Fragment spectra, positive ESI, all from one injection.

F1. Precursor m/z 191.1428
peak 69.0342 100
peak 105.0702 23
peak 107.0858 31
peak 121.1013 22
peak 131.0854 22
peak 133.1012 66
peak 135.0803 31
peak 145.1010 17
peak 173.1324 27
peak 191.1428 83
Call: Likely formula C13H18O ([M+H]+, ion C13H19O+). CE 27.5.
Candidates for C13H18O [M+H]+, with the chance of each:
4-[(E)-but-2-enylidene]-3,5,5-trimethylcyclohex-2-en-1-one, CC=CC=C1C(C)=CC(=O)CC1(C)C, p=0.28
Damascenone, CC=CC(=O)C1=C(C)C=CCC1(C)C, p=0.26
1,5,9-trimethylbicyclo[4.3.1]deca-4,8-dien-3-one, CC1=CC(=O)CC2(C)CC1CC=C2C, p=0.04
4,8,8a-trimethyl-1,4a,5,6-tetrahydronaphthalen-2-one, CC1=CC(=O)CC2(C)C(C)=CCCC12, p=0.04
5,5,7-trimethyl-3,4,4a,6-tetrahydronaphthalen-2-one, CC1=CC2=CC(=O)CCC2C(C)(C)C1, p=0.03
something else, p=0.35
Peak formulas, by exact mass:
191.1428 C13H19O+ (precursor)
173.1324 C13H17+ (loss of H2O)
145.1010 C11H13+ (loss of C2H6O)
135.0803 C9H11O+ (loss of C4H8)
133.1012 C10H13+ (loss of C3H6O)
131.0854 C10H11+ (loss of C3H8O)
121.1013 C9H13+ (loss of C4H6O)
107.0858 C8H11+ (loss of C5H8O)
105.0702 C8H9+ (loss of C5H10O)
69.0342 C4H5O+

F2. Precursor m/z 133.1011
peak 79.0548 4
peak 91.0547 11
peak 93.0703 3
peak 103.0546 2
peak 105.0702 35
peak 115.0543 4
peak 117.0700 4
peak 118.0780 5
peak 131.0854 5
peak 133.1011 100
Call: Ion formula C10H13+; adduct and structure open. Likely class: Benzene and substituted derivatives. CE 27.5.
Peak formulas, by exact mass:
133.1011 C10H13+ (precursor)
118.0780 C9H10+•
117.0700 C9H9+ (loss of CH4)
105.0702 C8H9+ (loss of C2H4)
103.0546 C8H7+ (loss of C2H6)
93.0703 C7H9+ (loss of C3H4)
91.0547 C7H7+ (loss of C3H6)
79.0548 C6H7+ (loss of C4H6)

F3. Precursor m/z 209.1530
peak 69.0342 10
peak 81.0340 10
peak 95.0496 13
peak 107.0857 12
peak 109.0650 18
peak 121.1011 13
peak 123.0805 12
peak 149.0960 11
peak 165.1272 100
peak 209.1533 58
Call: Ion formula C13H21O2+; adduct and structure open. CE 27.5.
Peak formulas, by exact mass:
209.1533 C13H21O2+ (precursor)
165.1272 C11H17O+ (loss of C2H4O)
149.0960 C10H13O+ (loss of C3H8O)
123.0805 C8H11O+ (loss of C5H10O)
121.1011 C9H13+ (loss of C4H8O2)
109.0650 C7H9O+
107.0857 C8H11+
95.0496 C6H7O+
81.0340 C5H5O+
69.0342 C4H5O+

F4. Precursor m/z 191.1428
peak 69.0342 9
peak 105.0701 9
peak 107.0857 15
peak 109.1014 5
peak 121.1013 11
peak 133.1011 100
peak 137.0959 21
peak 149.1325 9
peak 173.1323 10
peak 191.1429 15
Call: Ion formula C13H19O+; adduct and structure open. CE 27.5.
Candidates, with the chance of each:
CC1=CC(=O)CC(C)(C)C1C=CC(C)O as [M+H-H2O]+, p=0.09
4-(2,6,6-Trimethylcyclohexa-1,3-dienyl)but-3-en-2-one, CC(=O)C=CC1=C(C)C=CCC1(C)C as [M+H]+, p=0.05
CC(=O)C=CC1C(C)=CCC(O)C1(C)C as [M+H-H2O]+, p=0.04
Megastigmatrienone, C=CC=CC1C(C)=CC(=O)CC1(C)C as [M+H]+, p=0.03
something else, p=0.79
Peak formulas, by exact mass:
191.1429 C13H19O+ (precursor)
173.1323 C13H17+ (loss of H2O)
149.1325 C11H17+ (loss of C2H2O)
137.0959 C9H13O+ (loss of C4H6)
133.1011 C10H13+ (loss of C3H6O)
121.1013 C9H13+ (loss of C4H6O)
109.1014 C8H13+ (loss of C5H6O)
107.0857 C8H11+ (loss of C5H8O)
105.0701 C8H9+ (loss of C5H10O)
69.0342 C4H5O+

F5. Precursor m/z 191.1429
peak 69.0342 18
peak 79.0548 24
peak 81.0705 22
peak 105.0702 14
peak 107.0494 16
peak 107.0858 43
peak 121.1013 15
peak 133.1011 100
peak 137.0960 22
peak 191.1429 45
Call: Ion formula C13H19O+; adduct and structure open. CE 27.5.
Peak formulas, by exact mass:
191.1429 C13H19O+ (precursor)
137.0960 C9H13O+ (loss of C4H6)
133.1011 C10H13+ (loss of C3H6O)
121.1013 C9H13+ (loss of C4H6O)
107.0858 C8H11+ (loss of C5H8O)
107.0494 C7H7O+ (loss of C6H12)
105.0702 C8H9+ (loss of C5H10O)
81.0705 C6H9+
79.0548 C6H7+
69.0342 C4H5O+

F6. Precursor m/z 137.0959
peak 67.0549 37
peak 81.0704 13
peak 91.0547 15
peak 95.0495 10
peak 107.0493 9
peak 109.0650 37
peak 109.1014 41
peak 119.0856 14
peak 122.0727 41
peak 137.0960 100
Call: Likely formula C9H12O ([M+H]+, ion C9H13O+). CE 27.5.
Candidates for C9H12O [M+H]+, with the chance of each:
Mesitol, Cc1cc(C)c(O)c(C)c1, p=0.40
2,4,4-trimethylcyclohexa-2,5-dien-1-one, CC1=CC(C)(C)C=CC1=O, p=0.20
2,3,6-Trimethylphenol, Cc1ccc(C)c(O)c1C, p=0.06
3,4,5-trimethylphenol, Cc1cc(O)cc(C)c1C, p=0.05
2,3,5-trimethylphenol, Cc1cc(C)c(C)c(O)c1, p=0.04
something else, p=0.25
Peak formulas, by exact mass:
137.0960 C9H13O+ (precursor)
122.0727 C8H10O+•
119.0856 C9H11+ (loss of H2O)
109.1014 C8H13+ (loss of CO)
109.0650 C7H9O+ (loss of C2H4)
107.0493 C7H7O+ (loss of C2H6)
95.0495 C6H7O+ (loss of C3H6)
91.0547 C7H7+ (loss of C2H6O)
81.0704 C6H9+ (loss of C3H4O)
67.0549 C5H7+ (loss of C4H6O)

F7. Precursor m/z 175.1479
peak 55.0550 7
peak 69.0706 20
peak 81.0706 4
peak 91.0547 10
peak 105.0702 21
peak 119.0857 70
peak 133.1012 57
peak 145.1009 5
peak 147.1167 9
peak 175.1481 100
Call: Ion formula C13H19+; adduct and structure open. CE 27.5.
Candidates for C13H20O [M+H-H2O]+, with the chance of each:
2,5,5-trimethyl-1,3,6,7-tetrahydronaphthalen-2-ol, CC1(O)CC=C2C(=CCCC2(C)C)C1, p=0.12
CC1=CC2=CC(O)CC(C)(C)C2CC1 (in silico), p=0.03
something else, p=0.85
Peak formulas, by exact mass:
175.1481 C13H19+ (precursor)
147.1167 C11H15+ (loss of C2H4)
145.1009 C11H13+ (loss of C2H6)
133.1012 C10H13+ (loss of C3H6)
119.0857 C9H11+ (loss of C4H8)
105.0702 C8H9+ (loss of C5H10)
91.0547 C7H7+ (loss of C6H12)
81.0706 C6H9+ (loss of C7H10)
69.0706 C5H9+
55.0550 C4H7+

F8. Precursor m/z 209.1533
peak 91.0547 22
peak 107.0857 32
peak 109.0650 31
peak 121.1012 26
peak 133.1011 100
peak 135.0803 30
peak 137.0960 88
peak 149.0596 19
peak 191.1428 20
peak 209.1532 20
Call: Ion formula C13H21O2+; adduct and structure open. CE 27.5.
Candidates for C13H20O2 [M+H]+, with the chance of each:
CC1=CC(=O)CC(C)(C)C1C=CC(C)O, p=0.35
something else, p=0.65
Peak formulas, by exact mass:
209.1532 C13H21O2+ (precursor)
191.1428 C13H19O+ (loss of H2O)
137.0960 C9H13O+ (loss of C4H8O)
135.0803 C9H11O+ (loss of C4H10O)
133.1011 C10H13+ (loss of C3H8O2)
121.1012 C9H13+ (loss of C4H8O2)
109.0650 C7H9O+
107.0857 C8H11+
91.0547 C7H7+

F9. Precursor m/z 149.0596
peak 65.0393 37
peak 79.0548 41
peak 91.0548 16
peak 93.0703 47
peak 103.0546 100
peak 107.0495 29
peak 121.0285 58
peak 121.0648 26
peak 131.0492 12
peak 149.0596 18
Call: Ion formula C9H9O2+; adduct and structure open. CE 27.5.
Peak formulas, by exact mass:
149.0596 C9H9O2+ (precursor)
131.0492 C9H7O+ (loss of H2O)
121.0648 C8H9O+ (loss of CO)
121.0285 C7H5O2+ (loss of C2H4)
107.0495 C7H7O+ (loss of C2H2O)
103.0546 C8H7+ (loss of CH2O2)
93.0703 C7H9+ (loss of C2O2)
91.0548 C7H7+ (loss of C2H2O2)
79.0548 C6H7+ (loss of C3H2O2)
65.0393 C5H5+ (loss of C4H4O2)

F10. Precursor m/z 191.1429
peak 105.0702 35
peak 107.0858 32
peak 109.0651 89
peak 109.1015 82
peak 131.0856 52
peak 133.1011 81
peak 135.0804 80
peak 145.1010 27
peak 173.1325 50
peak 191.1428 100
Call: Ion formula C13H19O+; adduct and structure open. CE 27.5.
Candidates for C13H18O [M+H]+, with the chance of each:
4-(2,6,6-trimethylcyclohex-2-en-1-ylidene)but-3-en-2-one, CC(=O)C=C=C1C(C)=CCCC1(C)C, p=0.23
4-(6,6-dimethyl-2-bicyclo[3.1.1]hept-2-enyl)but-3-en-2-one, CC(=O)C=CC1=CCC2CC1C2(C)C, p=0.08
something else, p=0.69
Peak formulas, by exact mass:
191.1428 C13H19O+ (precursor)
173.1325 C13H17+ (loss of H2O)
145.1010 C11H13+ (loss of C2H6O)
135.0804 C9H11O+ (loss of C4H8)
133.1011 C10H13+ (loss of C3H6O)
131.0856 C10H11+ (loss of C3H8O)
109.1015 C8H13+ (loss of C5H6O)
109.0651 C7H9O+ (loss of C6H10)
107.0858 C8H11+ (loss of C5H8O)
105.0702 C8H9+ (loss of C5H10O)

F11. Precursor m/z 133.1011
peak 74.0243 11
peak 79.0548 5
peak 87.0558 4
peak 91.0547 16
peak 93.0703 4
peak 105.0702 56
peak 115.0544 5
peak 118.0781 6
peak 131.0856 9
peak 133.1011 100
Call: Ion formula C10H13+; adduct and structure open. CE 27.5.
Peak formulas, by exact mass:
133.1011 C10H13+ (precursor)
105.0702 C8H9+ (loss of C2H4)
93.0703 C7H9+ (loss of C3H4)
91.0547 C7H7+ (loss of C3H6)
79.0548 C6H7+ (loss of C4H6)

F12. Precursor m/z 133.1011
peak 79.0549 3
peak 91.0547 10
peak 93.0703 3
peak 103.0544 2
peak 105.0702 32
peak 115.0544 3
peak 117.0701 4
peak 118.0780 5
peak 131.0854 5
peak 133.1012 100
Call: Ion formula C10H13+; adduct and structure open. CE 27.5.
Peak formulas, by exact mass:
133.1012 C10H13+ (precursor)
118.0780 C9H10+•
117.0701 C9H9+ (loss of CH4)
105.0702 C8H9+ (loss of C2H4)
103.0544 C8H7+ (loss of C2H6)
93.0703 C7H9+ (loss of C3H4)
91.0547 C7H7+ (loss of C3H6)
79.0549 C6H7+ (loss of C4H6)

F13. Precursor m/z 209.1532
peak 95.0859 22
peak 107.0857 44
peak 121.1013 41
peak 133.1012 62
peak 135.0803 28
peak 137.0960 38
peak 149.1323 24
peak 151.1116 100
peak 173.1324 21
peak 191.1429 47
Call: Ion formula C13H21O2+; adduct and structure open. CE 27.5.
Peak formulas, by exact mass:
191.1429 C13H19O+ (loss of H2O)
173.1324 C13H17+ (loss of 2 H2O)
151.1116 C10H15O+ (loss of C3H6O)
149.1323 C11H17+ (loss of C2H4O2)
137.0960 C9H13O+ (loss of C4H8O)
135.0803 C9H11O+ (loss of C4H10O)
133.1012 C10H13+ (loss of C3H8O2)
121.1013 C9H13+ (loss of C4H8O2)
107.0857 C8H11+
95.0859 C7H11+

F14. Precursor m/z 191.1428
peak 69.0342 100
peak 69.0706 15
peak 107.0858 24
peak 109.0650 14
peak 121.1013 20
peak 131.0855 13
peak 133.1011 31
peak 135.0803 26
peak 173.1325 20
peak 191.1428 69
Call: Likely formula C13H18O ([M+H]+, ion C13H19O+). CE 27.5.
Candidates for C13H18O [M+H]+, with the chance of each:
Damascenone, CC=CC(=O)C1=C(C)C=CCC1(C)C, p=0.17
4-[(E)-but-2-enylidene]-3,5,5-trimethylcyclohex-2-en-1-one, CC=CC=C1C(C)=CC(=O)CC1(C)C, p=0.14
4,8,8a-trimethyl-1,4a,5,6-tetrahydronaphthalen-2-one, CC1=CC(=O)CC2(C)C(C)=CCCC12, p=0.05
something else, p=0.64
Peak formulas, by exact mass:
191.1428 C13H19O+ (precursor)
173.1325 C13H17+ (loss of H2O)
135.0803 C9H11O+ (loss of C4H8)
133.1011 C10H13+ (loss of C3H6O)
131.0855 C10H11+ (loss of C3H8O)
121.1013 C9H13+ (loss of C4H6O)
109.0650 C7H9O+ (loss of C6H10)
107.0858 C8H11+ (loss of C5H8O)
69.0706 C5H9+
69.0342 C4H5O+

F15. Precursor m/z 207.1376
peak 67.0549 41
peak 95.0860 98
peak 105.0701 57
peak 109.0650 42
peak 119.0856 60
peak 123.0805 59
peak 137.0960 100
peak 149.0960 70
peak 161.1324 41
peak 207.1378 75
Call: Ion formula C13H19O2+; adduct and structure open. CE 27.5.
Candidates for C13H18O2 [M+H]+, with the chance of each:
4-Oxo-b-ionone, CC(=O)C=CC1=C(C)C(=O)CCC1(C)C, p=0.08
3,5,5-trimethyl-4-[(E)-3-oxobut-1-enyl]cyclohex-2-en-1-one, CC(=O)C=CC1C(C)=CC(=O)CC1(C)C, p=0.05
something else, p=0.87
Peak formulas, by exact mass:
207.1378 C13H19O2+ (precursor)
161.1324 C12H17+ (loss of CH2O2)
149.0960 C10H13O+ (loss of C3H6O)
137.0960 C9H13O+ (loss of C4H6O)
123.0805 C8H11O+ (loss of C5H8O)
119.0856 C9H11+ (loss of C4H8O2)
109.0650 C7H9O+ (loss of C6H10O)
105.0701 C8H9+
95.0860 C7H11+
67.0549 C5H7+

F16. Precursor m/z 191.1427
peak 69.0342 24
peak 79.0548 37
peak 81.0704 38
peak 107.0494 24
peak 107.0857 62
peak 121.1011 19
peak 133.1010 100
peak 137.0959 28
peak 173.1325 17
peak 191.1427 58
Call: Ion formula C13H19O+; adduct and structure open. CE 27.5.
Peak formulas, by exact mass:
191.1427 C13H19O+ (precursor)
173.1325 C13H17+ (loss of H2O)
137.0959 C9H13O+ (loss of C4H6)
133.1010 C10H13+ (loss of C3H6O)
121.1011 C9H13+ (loss of C4H6O)
107.0857 C8H11+ (loss of C5H8O)
107.0494 C7H7O+ (loss of C6H12)
81.0704 C6H9+
79.0548 C6H7+
69.0342 C4H5O+

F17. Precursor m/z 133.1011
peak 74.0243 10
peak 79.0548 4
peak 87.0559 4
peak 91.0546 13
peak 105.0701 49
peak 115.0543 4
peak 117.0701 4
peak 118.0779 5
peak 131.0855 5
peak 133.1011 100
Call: Ion formula C10H13+; adduct and structure open. CE 27.5.
Peak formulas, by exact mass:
133.1011 C10H13+ (precursor)
117.0701 C9H9+ (loss of CH4)
105.0701 C8H9+ (loss of C2H4)
91.0546 C7H7+ (loss of C3H6)
79.0548 C6H7+ (loss of C4H6)

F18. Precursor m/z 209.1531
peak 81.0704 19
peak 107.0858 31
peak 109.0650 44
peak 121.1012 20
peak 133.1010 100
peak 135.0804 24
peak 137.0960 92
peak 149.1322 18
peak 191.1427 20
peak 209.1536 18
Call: Ion formula C13H21O2+; adduct and structure open. CE 27.5.
Candidates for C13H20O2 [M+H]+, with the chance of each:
CC1=CC(=O)CC(C)(C)C1C=CC(C)O, p=0.35
something else, p=0.65
Peak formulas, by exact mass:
209.1536 C13H21O2+ (precursor)
191.1427 C13H19O+ (loss of H2O)
149.1322 C11H17+ (loss of C2H4O2)
137.0960 C9H13O+ (loss of C4H8O)
135.0804 C9H11O+ (loss of C4H10O)
133.1010 C10H13+ (loss of C3H8O2)
121.1012 C9H13+ (loss of C4H8O2)
109.0650 C7H9O+
107.0858 C8H11+
81.0704 C6H9+

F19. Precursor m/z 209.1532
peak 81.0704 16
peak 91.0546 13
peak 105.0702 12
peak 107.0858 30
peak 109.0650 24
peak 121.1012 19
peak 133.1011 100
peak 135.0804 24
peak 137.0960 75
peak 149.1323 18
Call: Ion formula C13H21O2+; adduct and structure open. CE 27.5.
Candidates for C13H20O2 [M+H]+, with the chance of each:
CC1=CC(=O)CC(C)(C)C1C=CC(C)O, p=0.35
something else, p=0.65
Peak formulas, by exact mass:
149.1323 C11H17+ (loss of C2H4O2)
137.0960 C9H13O+ (loss of C4H8O)
135.0804 C9H11O+ (loss of C4H10O)
133.1011 C10H13+ (loss of C3H8O2)
121.1012 C9H13+ (loss of C4H8O2)
109.0650 C7H9O+
107.0858 C8H11+
105.0702 C8H9+
91.0546 C7H7+
81.0704 C6H9+

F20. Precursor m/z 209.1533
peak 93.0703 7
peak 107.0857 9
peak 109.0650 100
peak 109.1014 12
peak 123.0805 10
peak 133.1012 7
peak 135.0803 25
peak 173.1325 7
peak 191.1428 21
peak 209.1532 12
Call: Ion formula C13H21O2+; adduct and structure open. CE 27.5.
Peak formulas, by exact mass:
209.1532 C13H21O2+ (precursor)
191.1428 C13H19O+ (loss of H2O)
173.1325 C13H17+ (loss of 2 H2O)
135.0803 C9H11O+ (loss of C4H10O)
133.1012 C10H13+ (loss of C3H8O2)
123.0805 C8H11O+ (loss of C5H10O)
109.1014 C8H13+
109.0650 C7H9O+
107.0857 C8H11+
93.0703 C7H9+

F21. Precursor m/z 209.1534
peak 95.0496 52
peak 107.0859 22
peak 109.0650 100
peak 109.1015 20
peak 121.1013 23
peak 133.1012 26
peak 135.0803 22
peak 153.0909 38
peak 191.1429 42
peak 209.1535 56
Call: C13H21O2+ fits the precursor and fragments; [M+H]+ of C13H20O2. Structure not assigned. CE 27.5.
Peak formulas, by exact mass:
209.1535 C13H21O2+ (precursor)
191.1429 C13H19O+ (loss of H2O)
153.0909 C9H13O2+ (loss of C4H8)
135.0803 C9H11O+ (loss of C4H10O)
133.1012 C10H13+ (loss of C3H8O2)
121.1013 C9H13+ (loss of C4H8O2)
109.1015 C8H13+
109.0650 C7H9O+
107.0859 C8H11+
95.0496 C6H7O+

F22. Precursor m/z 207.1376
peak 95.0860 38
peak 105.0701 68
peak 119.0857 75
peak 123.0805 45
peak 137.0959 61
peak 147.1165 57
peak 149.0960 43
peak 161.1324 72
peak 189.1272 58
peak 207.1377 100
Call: Ion formula C13H19O2+; adduct and structure open. CE 27.5.
Peak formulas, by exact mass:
207.1377 C13H19O2+ (precursor)
189.1272 C13H17O+ (loss of H2O)
161.1324 C12H17+ (loss of CH2O2)
149.0960 C10H13O+ (loss of C3H6O)
147.1165 C11H15+ (loss of C2H4O2)
137.0959 C9H13O+ (loss of C4H6O)
123.0805 C8H11O+ (loss of C5H8O)
119.0857 C9H11+ (loss of C4H8O2)
105.0701 C8H9+
95.0860 C7H11+

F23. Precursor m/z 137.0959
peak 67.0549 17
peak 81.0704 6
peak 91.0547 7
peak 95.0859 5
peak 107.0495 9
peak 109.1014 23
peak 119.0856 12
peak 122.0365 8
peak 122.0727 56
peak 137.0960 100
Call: Ion formula C9H13O+; adduct and structure open. CE 27.5.
Peak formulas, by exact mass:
137.0960 C9H13O+ (precursor)
122.0727 C8H10O+•
119.0856 C9H11+ (loss of H2O)
109.1014 C8H13+ (loss of CO)
107.0495 C7H7O+ (loss of C2H6)
95.0859 C7H11+ (loss of C2H2O)
91.0547 C7H7+ (loss of C2H6O)
81.0704 C6H9+ (loss of C3H4O)
67.0549 C5H7+ (loss of C4H6O)

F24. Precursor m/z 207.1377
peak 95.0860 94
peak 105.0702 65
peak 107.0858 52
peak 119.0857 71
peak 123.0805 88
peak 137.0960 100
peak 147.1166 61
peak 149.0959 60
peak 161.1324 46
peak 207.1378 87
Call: Ion formula C13H19O2+; adduct and structure open. CE 27.5.
Candidates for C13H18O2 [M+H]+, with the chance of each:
4-Oxo-b-ionone, CC(=O)C=CC1=C(C)C(=O)CCC1(C)C, p=0.08
3,5,5-trimethyl-4-[(E)-3-oxobut-1-enyl]cyclohex-2-en-1-one, CC(=O)C=CC1C(C)=CC(=O)CC1(C)C, p=0.05
something else, p=0.87
Peak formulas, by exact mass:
207.1378 C13H19O2+ (precursor)
161.1324 C12H17+ (loss of CH2O2)
149.0959 C10H13O+ (loss of C3H6O)
147.1166 C11H15+ (loss of C2H4O2)
137.0960 C9H13O+ (loss of C4H6O)
123.0805 C8H11O+ (loss of C5H8O)
119.0857 C9H11+ (loss of C4H8O2)
107.0858 C8H11+
105.0702 C8H9+
95.0860 C7H11+

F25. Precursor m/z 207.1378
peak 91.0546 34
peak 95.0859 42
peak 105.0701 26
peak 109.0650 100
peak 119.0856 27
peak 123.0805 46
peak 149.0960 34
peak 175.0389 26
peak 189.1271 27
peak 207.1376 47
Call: Ion formula C13H19O2+; adduct and structure open. CE 27.5.
Peak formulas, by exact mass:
207.1376 C13H19O2+ (precursor)
189.1271 C13H17O+ (loss of H2O)
149.0960 C10H13O+ (loss of C3H6O)
123.0805 C8H11O+ (loss of C5H8O)
119.0856 C9H11+ (loss of C4H8O2)
109.0650 C7H9O+ (loss of C6H10O)
105.0701 C8H9+
95.0859 C7H11+
91.0546 C7H7+

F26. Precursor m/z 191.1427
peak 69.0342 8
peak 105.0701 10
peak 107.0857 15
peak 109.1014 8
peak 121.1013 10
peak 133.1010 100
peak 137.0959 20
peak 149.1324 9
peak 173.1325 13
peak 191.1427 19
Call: Ion formula C13H19O+; adduct and structure open. CE 27.5.
Candidates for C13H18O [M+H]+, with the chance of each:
4-(2,6,6-trimethylcyclohex-2-en-1-ylidene)but-3-en-2-one, CC(=O)C=C=C1C(C)=CCCC1(C)C, p=0.21
4-(2,4,4-trimethylcyclohexa-1,5-dien-1-yl)but-3-en-2-one, CC(=O)C=CC1=C(C)CC(C)(C)C=C1, p=0.04
something else, p=0.75
Peak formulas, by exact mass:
191.1427 C13H19O+ (precursor)
173.1325 C13H17+ (loss of H2O)
149.1324 C11H17+ (loss of C2H2O)
137.0959 C9H13O+ (loss of C4H6)
133.1010 C10H13+ (loss of C3H6O)
121.1013 C9H13+ (loss of C4H6O)
109.1014 C8H13+ (loss of C5H6O)
107.0857 C8H11+ (loss of C5H8O)
105.0701 C8H9+ (loss of C5H10O)
69.0342 C4H5O+

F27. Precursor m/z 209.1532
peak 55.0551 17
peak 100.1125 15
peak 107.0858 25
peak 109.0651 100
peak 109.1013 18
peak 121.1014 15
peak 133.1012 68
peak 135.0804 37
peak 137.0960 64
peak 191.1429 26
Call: Ion formula C13H21O2+; adduct and structure open. CE 27.5.
Peak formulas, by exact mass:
191.1429 C13H19O+ (loss of H2O)
137.0960 C9H13O+ (loss of C4H8O)
135.0804 C9H11O+ (loss of C4H10O)
133.1012 C10H13+ (loss of C3H8O2)
121.1014 C9H13+ (loss of C4H8O2)
109.1013 C8H13+
109.0651 C7H9O+
107.0858 C8H11+
55.0551 C4H7+

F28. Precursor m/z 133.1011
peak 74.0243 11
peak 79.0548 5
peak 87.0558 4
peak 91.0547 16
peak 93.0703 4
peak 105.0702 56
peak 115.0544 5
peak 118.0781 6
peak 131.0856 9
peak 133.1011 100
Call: Ion formula C10H13+; adduct and structure open. CE 27.5.
Peak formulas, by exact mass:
133.1011 C10H13+ (precursor)
105.0702 C8H9+ (loss of C2H4)
93.0703 C7H9+ (loss of C3H4)
91.0547 C7H7+ (loss of C3H6)
79.0548 C6H7+ (loss of C4H6)

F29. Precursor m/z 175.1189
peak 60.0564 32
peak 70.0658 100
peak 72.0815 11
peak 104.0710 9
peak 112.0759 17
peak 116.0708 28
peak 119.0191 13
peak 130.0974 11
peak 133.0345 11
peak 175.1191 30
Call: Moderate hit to Arginine, N=C(N)NCCCC(N)C(=O)O; C6H14N4O2 as [M+H]+. The formula is firmer than the structure. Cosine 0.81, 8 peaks. CE 27.5.
Peak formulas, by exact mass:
175.1191 C6H15N4O2+ (precursor)
130.0974 C5H12N3O+ (loss of CH3NO)
116.0708 C5H10NO2+ (loss of CH5N3)
72.0815 C4H10N+
70.0658 C4H8N+

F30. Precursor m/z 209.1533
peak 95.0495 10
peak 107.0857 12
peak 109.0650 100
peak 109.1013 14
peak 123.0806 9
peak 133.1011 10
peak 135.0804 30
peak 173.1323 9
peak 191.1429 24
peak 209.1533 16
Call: Ion formula C13H21O2+; adduct and structure open. CE 27.5.
Peak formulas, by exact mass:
209.1533 C13H21O2+ (precursor)
191.1429 C13H19O+ (loss of H2O)
173.1323 C13H17+ (loss of 2 H2O)
135.0804 C9H11O+ (loss of C4H10O)
133.1011 C10H13+ (loss of C3H8O2)
123.0806 C8H11O+ (loss of C5H10O)
109.1013 C8H13+
109.0650 C7H9O+
107.0857 C8H11+
95.0495 C6H7O+

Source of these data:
Species named by the depositors: Carica papaya
Mass spectrometer: Q Exactive
Data set: Reference metabolome of Carica papaya, several tissues, redundant spectra removed
